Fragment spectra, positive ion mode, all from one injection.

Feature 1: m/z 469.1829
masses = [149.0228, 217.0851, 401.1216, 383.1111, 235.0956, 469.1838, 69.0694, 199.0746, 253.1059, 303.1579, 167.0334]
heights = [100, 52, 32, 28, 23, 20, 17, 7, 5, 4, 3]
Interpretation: Ion formula probably C26H29O8+. Confidence 0.58. Elutes at 16.8 min.

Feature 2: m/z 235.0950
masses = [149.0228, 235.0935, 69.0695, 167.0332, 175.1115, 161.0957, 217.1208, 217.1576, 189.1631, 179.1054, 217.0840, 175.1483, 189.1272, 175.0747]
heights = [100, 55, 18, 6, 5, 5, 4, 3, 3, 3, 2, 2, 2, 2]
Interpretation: Main product ions: 149.0228 C8H5O3+, 69.0695 C5H9+. Composition C13H15O4+; not identified further. Confidence 0.99. Elutes at 16.9 min.

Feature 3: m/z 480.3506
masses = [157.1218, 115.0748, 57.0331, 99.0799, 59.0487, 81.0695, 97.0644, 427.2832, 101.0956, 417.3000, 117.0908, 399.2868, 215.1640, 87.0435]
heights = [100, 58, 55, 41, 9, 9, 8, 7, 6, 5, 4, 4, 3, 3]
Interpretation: Fragments: 157.1218 C9H17O2+, 115.0748 C6H11O2+. Likely formula C24H46O8 ([M+NH4]+, ion C24H50NO8+). Confidence 0.95. Elutes at 17.1 min.

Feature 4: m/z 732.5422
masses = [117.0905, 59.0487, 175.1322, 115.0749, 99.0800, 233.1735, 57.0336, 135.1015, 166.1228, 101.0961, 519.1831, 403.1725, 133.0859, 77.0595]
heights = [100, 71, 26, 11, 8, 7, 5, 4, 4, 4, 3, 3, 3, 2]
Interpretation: C36H74O13, seen as [M+NH4]+; assigned to PPG (12), CC(O)COC(C)COC(C)COC(C)COC(C)COC(C)COC(C)COC(C)COC(C)COC(C)COC(C)COC(C)CO. Likely class: Organooxygen compounds. Confidence 0.93. Elutes at 17.3 min.
Ranked candidates for C36H74O13 [M+NH4]+: 93% PPG (12), CC(O)COC(C)COC(C)COC(C)COC(C)COC(C)COC(C)COC(C)COC(C)COC(C)COC(C)COC(C)CO | 7% not listed

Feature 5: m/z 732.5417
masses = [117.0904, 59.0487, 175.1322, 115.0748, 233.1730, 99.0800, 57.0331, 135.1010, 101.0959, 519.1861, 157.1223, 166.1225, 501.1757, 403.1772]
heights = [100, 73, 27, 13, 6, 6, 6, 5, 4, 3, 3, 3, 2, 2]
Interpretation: C36H74O13, seen as [M+NH4]+; assigned to PPG (12), CC(O)COC(C)COC(C)COC(C)COC(C)COC(C)COC(C)COC(C)COC(C)COC(C)COC(C)COC(C)CO. Likely class: Organooxygen compounds. Confidence 0.92. Elutes at 17.3 min.
Ranked candidates for C36H74O13 [M+NH4]+: 92% PPG (12), CC(O)COC(C)COC(C)COC(C)COC(C)COC(C)COC(C)COC(C)COC(C)COC(C)COC(C)COC(C)CO | 8% not listed

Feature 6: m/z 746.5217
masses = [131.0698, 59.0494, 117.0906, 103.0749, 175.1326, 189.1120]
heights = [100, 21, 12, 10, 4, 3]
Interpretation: Likely formula C36H72O14 ([M+NH4]+, ion C36H76NO14+). Likely class: Organooxygen compounds. Confidence 0.94. Elutes at 17.4 min.
Ranked candidates for C36H72O14 [M+NH4]+: 16% CC(O)COC(C)COC(C)COC(C)COC(C)COC(C)COC(C)COC(C)COC(C)COC(C)COC(C)COCCC(=O)O | 84% not listed

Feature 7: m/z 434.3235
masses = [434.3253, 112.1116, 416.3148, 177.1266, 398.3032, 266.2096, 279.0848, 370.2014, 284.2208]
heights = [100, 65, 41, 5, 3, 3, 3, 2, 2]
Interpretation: Assigned ions: 416.3148 C26H42NO3+, 177.1266 C12H17O+, 112.1116 C7H14N+. Composition C26H44NO4+; not identified further. Likely class: Steroids and steroid derivatives. Confidence 1.00. Elutes at 17.4 min.

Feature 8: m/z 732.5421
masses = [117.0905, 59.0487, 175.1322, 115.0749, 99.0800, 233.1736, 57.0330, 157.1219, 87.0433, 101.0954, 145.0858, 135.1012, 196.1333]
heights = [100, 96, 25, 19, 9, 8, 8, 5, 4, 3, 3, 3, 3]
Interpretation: C36H74O13, seen as [M+NH4]+; assigned to PPG (12), CC(O)COC(C)COC(C)COC(C)COC(C)COC(C)COC(C)COC(C)COC(C)COC(C)COC(C)COC(C)CO. Likely class: Organooxygen compounds. Confidence 0.94. Elutes at 17.5 min.
Ranked candidates for C36H74O13 [M+NH4]+: 94% PPG (12), CC(O)COC(C)COC(C)COC(C)COC(C)COC(C)COC(C)COC(C)COC(C)COC(C)COC(C)COC(C)CO | 6% not listed

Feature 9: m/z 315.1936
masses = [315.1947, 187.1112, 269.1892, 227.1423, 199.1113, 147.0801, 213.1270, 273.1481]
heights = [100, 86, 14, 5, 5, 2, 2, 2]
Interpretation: Assigned ions: 269.1892 C19H25O+, 187.1112 C13H15O+. Putatively 1,4a-dimethyl-9-oxo-7-propan-2-yl-3,4,10,10a-tetrahydro-2H-phenanthrene-1-carboxylic acid (C20H26O3, [M+H]+): CC(C)c1ccc2c(c1)C(=O)CC1C(C)(C(=O)O)CCCC21C. Compound class: Prenol lipids. Elutes at 17.6 min.

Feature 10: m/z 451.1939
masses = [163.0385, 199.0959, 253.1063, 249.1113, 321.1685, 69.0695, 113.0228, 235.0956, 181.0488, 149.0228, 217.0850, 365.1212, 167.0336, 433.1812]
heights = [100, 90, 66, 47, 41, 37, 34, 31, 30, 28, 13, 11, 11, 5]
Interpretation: Composition C23H31O9+; not identified further. Likely class: Benzene and substituted derivatives. Confidence 0.94. Elutes at 17.6 min.

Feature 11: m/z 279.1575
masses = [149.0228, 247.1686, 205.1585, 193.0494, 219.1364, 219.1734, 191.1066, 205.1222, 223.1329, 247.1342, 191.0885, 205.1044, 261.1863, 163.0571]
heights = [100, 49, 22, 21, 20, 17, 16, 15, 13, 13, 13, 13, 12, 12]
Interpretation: Fragment formulas: 205.1585 C14H21O+, 193.0494 C10H9O4+, 149.0228 C8H5O3+. Likely formula C16H22O4 ([M+H]+, ion C16H23O4+). Likely class: Benzene and substituted derivatives. Confidence 0.85. Elutes at 17.6 min.
Ranked candidates for C16H22O4 [M+H]+: 16% Dibutyl phthalate, CCCCOC(=O)c1ccccc1C(=O)OCCCC | 6% Diisobutyl phthalate, CC(C)COC(=O)c1ccccc1C(=O)OCC(C)C | 3% Octyl hydrogen phthalate, CCCCCCCCOC(=O)c1ccccc1C(=O)O | 3% MEHP, CCCCC(CC)COC(=O)c1ccccc1C(=O)O | 72% not listed

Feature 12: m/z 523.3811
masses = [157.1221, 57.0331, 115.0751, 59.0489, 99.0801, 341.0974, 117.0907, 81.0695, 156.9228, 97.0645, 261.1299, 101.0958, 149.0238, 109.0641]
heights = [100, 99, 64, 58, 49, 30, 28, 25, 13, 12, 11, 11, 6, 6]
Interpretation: Main product ions: 157.1221 C9H17O2+, 117.0907 C6H13O2+, 115.0751 C6H11O2+, 99.0801 C6H11O+, 59.0489 C3H7O+, 57.0331 C3H5O+. Likely formula C27H54O9 ([M+H]+, ion C27H55O9+). Likely class: Organooxygen compounds. Confidence 0.90. Elutes at 17.7 min.
Ranked candidates: 16% PPG (9), CC(O)COC(C)COC(C)COC(C)COC(C)COC(C)COC(C)COC(C)COC(C)CO as [M+H-H2O]+ | 14% C=CCOCC(C)OCC(C)OCC(C)OCC(C)OCC(C)OCC(C)OCC(C)OCC(C)O as [M+H]+ (in silico) | 3% C=CCOC(C)COC(C)COC(C)COC(C)COC(C)COC(C)COC(C)COC(C)CO as [M+H]+ (in silico) | 67% not listed

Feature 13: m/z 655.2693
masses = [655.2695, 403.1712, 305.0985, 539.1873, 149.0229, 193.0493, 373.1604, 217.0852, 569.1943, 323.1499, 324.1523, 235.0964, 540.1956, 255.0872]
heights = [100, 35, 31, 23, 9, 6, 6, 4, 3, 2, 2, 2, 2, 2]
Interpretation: Likely formula C33H44O12 ([M+Na]+, ion C33H44NaO12+). Confidence 0.94. Elutes at 17.7 min.

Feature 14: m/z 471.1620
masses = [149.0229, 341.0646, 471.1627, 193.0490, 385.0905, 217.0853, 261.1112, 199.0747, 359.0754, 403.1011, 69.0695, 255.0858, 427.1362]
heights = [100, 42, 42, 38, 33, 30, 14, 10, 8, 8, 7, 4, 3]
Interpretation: Formula only (level 4): ion C25H27O9+; adduct uncertain. Elutes at 17.8 min.

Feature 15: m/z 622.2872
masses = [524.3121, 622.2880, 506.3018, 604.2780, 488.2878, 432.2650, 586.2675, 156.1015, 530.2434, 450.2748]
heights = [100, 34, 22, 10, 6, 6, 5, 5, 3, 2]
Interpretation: Ion C36H43F2NO4P+; neutral C36H42F2NO4P, RDBE 16; structure open. Elutes at 17.8 min.

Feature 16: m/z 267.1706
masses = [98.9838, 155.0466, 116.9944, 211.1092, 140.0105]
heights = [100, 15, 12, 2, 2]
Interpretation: C12H27O4P, seen as [M+H]+; assigned to Tributyl phosphate, CCCCOP(=O)(OCCCC)OCCCC. Likely class: Organic phosphoric acids and derivatives. Confidence 0.90. Elutes at 17.8 min.
Ranked candidates for C12H27O4P [M+H]+: 90% Tributyl phosphate, CCCCOP(=O)(OCCCC)OCCCC | 10% not listed

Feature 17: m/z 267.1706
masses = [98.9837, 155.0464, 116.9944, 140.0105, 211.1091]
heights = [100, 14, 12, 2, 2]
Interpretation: C12H27O4P, seen as [M+H]+; assigned to Tributyl phosphate, CCCCOP(=O)(OCCCC)OCCCC. Likely class: Organic phosphoric acids and derivatives. Confidence 0.90. Elutes at 17.8 min.
Ranked candidates for C12H27O4P [M+H]+: 90% Tributyl phosphate, CCCCOP(=O)(OCCCC)OCCCC | 10% not listed

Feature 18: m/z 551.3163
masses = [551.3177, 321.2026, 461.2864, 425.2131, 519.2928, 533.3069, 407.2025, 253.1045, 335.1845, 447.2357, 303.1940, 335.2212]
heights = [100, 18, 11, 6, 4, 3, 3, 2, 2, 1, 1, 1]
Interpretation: Likely formula C28H48O9 ([M+Na]+, ion C28H48NaO9+). Confidence 0.98. Elutes at 17.9 min.

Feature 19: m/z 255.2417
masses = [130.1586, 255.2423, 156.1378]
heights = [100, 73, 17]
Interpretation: Main product ions: 156.1378 C9H18NO+, 130.1586 C8H20N+. Likely formula C15H30N2O ([M+H]+, ion C15H31N2O+). Likely class: Organic carbonic acids and derivatives. Confidence 0.99. Elutes at 18.1 min.
Ranked candidates for C15H30N2O [M+H]+: 32% 1,1-dibutyl-3-cyclohexylurea, CCCCN(CCCC)C(=O)NC1CCCCC1 | 17% 3-cyclohexyl-1,1-bis(2-methylpropyl)urea, CC(C)CN(CC(C)C)C(=O)NC1CCCCC1 | 51% not listed

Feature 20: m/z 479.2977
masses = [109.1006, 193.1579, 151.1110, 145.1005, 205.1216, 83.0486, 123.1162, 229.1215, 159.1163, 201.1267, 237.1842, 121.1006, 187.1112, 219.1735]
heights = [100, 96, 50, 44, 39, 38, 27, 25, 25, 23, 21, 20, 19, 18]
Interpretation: Peaks explained: 193.1579 C13H21O+, 151.1110 C10H15O+, 145.1005 C11H13+, 109.1006 C8H13+. Composition C27H43O7+; not identified further. Confidence 1.00. Elutes at 18.1 min.

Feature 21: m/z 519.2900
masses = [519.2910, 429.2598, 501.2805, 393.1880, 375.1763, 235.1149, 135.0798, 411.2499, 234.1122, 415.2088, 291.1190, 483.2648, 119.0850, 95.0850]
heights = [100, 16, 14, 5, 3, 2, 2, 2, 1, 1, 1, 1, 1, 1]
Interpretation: Likely formula C27H44O8 ([M+Na]+, ion C27H44NaO8+). Confidence 0.96. Elutes at 18.1 min.

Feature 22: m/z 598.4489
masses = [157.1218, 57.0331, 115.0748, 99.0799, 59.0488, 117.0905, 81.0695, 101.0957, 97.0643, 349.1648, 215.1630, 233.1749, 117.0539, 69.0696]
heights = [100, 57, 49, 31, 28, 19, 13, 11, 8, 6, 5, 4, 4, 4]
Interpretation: Assigned ions: 157.1218 C9H17O2+, 117.0905 C6H13O2+, 115.0748 C6H11O2+, 99.0799 C6H11O+, 59.0488 C3H7O+, 57.0331 C3H5O+. Likely formula C30H60O10 ([M+NH4]+, ion C30H64NO10+). Likely class: Organooxygen compounds. Confidence 0.93. Elutes at 18.2 min.
Ranked candidates for C30H60O10 [M+NH4]+: 18% C=CCOCC(C)OCC(C)OCC(C)OCC(C)OCC(C)OCC(C)OCC(C)OCC(C)OCC(C)O (in silico) | 5% C=CCOC(C)COC(C)COC(C)COC(C)COC(C)COC(C)COC(C)COC(C)COC(C)CO (in silico) | 77% not listed

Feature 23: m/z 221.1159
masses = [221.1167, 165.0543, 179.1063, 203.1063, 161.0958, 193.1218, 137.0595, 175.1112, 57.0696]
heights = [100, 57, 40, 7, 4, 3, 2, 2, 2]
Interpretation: Main product ions: 203.1063 C13H15O2+, 179.1063 C11H15O2+, 165.0543 C9H9O3+, 161.0958 C11H13O+. Composition C13H17O3+; not identified further. Confidence 1.00. Elutes at 18.3 min.

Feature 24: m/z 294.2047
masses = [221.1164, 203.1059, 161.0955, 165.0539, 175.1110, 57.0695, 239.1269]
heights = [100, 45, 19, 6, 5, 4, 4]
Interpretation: Main product ions: 221.1164 C13H17O3+, 161.0955 C11H13O+. Composition C17H28NO3+; not identified further. Likely class: Benzene and substituted derivatives. Confidence 1.00. Elutes at 18.3 min.

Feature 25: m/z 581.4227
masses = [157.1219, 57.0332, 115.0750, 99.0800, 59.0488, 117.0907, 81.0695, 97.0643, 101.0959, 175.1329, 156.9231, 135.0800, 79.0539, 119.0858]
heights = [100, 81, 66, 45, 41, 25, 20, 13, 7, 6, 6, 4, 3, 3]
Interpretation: Peaks explained: 157.1219 C9H17O2+, 117.0907 C6H13O2+, 115.0750 C6H11O2+, 99.0800 C6H11O+, 59.0488 C3H7O+, 57.0332 C3H5O+. Composition C30H61O10+; not identified further. Likely class: Organooxygen compounds. Confidence 0.96. Elutes at 18.3 min.

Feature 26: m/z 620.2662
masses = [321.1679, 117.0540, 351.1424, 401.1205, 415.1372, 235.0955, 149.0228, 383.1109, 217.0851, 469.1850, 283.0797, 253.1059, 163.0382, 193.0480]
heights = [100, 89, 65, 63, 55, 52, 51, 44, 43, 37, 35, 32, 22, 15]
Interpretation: Likely formula C31H38O12 ([M+NH4]+, ion C31H42NO12+). Confidence 0.96. Elutes at 18.4 min.

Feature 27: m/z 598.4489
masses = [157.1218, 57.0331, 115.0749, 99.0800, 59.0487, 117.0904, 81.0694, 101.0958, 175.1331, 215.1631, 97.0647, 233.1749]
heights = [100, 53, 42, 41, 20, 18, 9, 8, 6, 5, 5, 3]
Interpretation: Likely formula C30H60O10 ([M+NH4]+, ion C30H64NO10+). Likely class: Organooxygen compounds. Confidence 0.94. Elutes at 18.4 min.
Ranked candidates for C30H60O10 [M+NH4]+: 18% C=CCOCC(C)OCC(C)OCC(C)OCC(C)OCC(C)OCC(C)OCC(C)OCC(C)OCC(C)O (in silico) | 5% C=CCOC(C)COC(C)COC(C)COC(C)COC(C)COC(C)COC(C)COC(C)COC(C)CO (in silico) | 77% not listed

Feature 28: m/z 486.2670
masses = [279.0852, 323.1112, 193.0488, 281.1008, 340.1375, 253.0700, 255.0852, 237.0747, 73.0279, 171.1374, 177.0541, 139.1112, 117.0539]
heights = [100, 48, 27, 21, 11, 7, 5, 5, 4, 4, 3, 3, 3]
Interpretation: No confident match or formula. Elutes at 18.4 min.

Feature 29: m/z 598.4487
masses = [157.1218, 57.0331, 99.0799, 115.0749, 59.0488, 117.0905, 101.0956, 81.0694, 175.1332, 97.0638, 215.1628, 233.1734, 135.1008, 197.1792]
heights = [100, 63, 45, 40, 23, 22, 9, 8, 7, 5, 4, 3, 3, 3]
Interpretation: Likely formula C30H60O10 ([M+NH4]+, ion C30H64NO10+). Likely class: Organooxygen compounds. Confidence 0.94. Elutes at 18.5 min.
Ranked candidates for C30H60O10 [M+NH4]+: 18% C=CCOCC(C)OCC(C)OCC(C)OCC(C)OCC(C)OCC(C)OCC(C)OCC(C)OCC(C)O (in silico) | 5% C=CCOC(C)COC(C)COC(C)COC(C)COC(C)COC(C)COC(C)COC(C)COC(C)CO (in silico) | 77% not listed

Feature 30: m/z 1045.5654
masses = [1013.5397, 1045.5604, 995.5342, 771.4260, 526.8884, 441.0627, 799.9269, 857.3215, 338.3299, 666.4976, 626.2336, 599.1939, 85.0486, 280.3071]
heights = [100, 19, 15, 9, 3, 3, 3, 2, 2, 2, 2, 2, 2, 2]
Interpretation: Unassigned. Elutes at 18.5 min.

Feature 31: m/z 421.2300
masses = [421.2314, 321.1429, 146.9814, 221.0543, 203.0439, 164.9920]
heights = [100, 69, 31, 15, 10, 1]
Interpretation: Fragment formulas: 321.1429 C12H27NaO6P+, 146.9814 C2H5NaO4P+. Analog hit: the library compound | CCCCOCCOP(=O)(OCCOCCCC)OCCOCCC(C)O | [M+Na]+ | delta -15.9949 | -O. 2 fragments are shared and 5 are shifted. Ion C18H39NaO7P+, neutral C18H39O7P. Reads as one oxygen fewer (a deoxy form). The formula is firmer than the structure. Elutes at 18.6 min.

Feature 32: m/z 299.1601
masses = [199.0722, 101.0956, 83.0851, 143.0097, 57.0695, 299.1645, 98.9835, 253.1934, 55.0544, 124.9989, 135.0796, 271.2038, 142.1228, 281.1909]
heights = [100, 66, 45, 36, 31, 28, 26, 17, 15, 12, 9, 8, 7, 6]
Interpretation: C12H27O6P, [M+H]+: Bis(2-butoxyethyl) hydrogen phosphate or an isomer (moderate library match). P(=O)(O)(OCCOCCCC)OCCOCCCC. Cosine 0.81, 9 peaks. Elutes at 18.6 min.

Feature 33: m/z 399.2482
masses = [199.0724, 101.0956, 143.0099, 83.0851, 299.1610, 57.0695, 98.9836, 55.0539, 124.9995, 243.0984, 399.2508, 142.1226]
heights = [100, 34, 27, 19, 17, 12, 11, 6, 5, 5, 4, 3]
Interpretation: Fragments: 199.0724 C6H16O5P+, 101.0956 C6H13O+. Tri(butoxyethyl)phosphate, C18H39O7P, [M+H]+, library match (level 2). SMILES CCCCOCCOP(=O)(OCCOCCCC)OCCOCCCC. Class: Organic acids and derivatives / Organic phosphoric acids and derivatives. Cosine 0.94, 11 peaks. Elutes at 18.7 min.

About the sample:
Source given for the study: environmental samples
Instrument: LTQ Orbitrap Elite
This injection: material: bulk seawater dissolved organic matter; extract: solid phase extraction, PPL 200 mg
Data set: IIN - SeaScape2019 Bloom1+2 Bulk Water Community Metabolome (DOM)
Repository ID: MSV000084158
